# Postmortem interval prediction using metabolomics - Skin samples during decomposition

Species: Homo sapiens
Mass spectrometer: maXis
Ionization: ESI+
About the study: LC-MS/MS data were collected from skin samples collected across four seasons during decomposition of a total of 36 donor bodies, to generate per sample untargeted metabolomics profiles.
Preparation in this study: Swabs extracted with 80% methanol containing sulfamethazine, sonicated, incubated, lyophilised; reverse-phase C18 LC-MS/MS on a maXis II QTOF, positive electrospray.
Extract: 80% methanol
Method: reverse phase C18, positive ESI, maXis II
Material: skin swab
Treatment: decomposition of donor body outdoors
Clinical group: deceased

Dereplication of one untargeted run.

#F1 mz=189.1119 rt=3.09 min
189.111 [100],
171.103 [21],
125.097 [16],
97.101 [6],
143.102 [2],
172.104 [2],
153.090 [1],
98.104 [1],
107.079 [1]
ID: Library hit: Azelaic acid; C9H16O4; [M+H]+; O=C(O)CCCCCCCC(=O)O. No standard was run, so an isomer is possible. (Fatty Acyls).
Assigned peaks: 97.101: C7H13+; 125.097: C8H13O+; 153.090: C9H13O2+; 171.103: C9H15O3+; 189.111: C9H17O4+ (precursor)

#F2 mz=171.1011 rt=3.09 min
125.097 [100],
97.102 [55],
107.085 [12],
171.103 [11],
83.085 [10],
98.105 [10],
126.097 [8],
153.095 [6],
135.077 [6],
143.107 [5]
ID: Composition C9H15O3+; not identified further.
Assigned peaks: 83.085: C6H11+; 97.102: C7H13+; 107.085: C8H11+; 125.097: C8H13O+; 143.107: C8H15O2+; 171.103: C9H15O3+ (precursor)

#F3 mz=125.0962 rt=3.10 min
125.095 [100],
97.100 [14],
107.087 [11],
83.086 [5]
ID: Composition C8H13O+; not identified further.
Assigned peaks: 83.086: C6H11+; 97.100: C7H13+; 125.095: C8H13O+ (precursor)

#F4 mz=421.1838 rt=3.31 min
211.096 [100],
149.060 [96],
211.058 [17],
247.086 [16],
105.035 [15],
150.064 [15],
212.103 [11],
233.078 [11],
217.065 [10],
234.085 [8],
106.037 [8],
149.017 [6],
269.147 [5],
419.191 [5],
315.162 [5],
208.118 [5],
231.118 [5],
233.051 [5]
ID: Composition C22H29O8+; not identified further. Class: Benzene and substituted derivatives.
Assigned peaks: 105.035: C7H5O+; 149.060: C9H9O2+; 211.096: C11H15O4+; 217.065: C16H9O+; 231.118: C18H15+; 315.162: C19H23O4+

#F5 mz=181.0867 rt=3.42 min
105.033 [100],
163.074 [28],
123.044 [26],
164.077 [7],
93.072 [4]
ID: Likely formula C10H12O3 ([M+H]+, ion C10H13O3+). Class: Benzene and substituted derivatives.
Assigned peaks: 93.072: C7H9+; 105.033: C7H5O+; 123.044: C7H7O2+; 163.074: C10H11O2+
Ranked candidates for C10H12O3 [M+H]+: 43% 3-hydroxypropyl benzoate, O=C(OCCCO)c1ccccc1; 16% 2-hydroxypropyl benzoate, CC(O)COC(=O)c1ccccc1; 41% something else
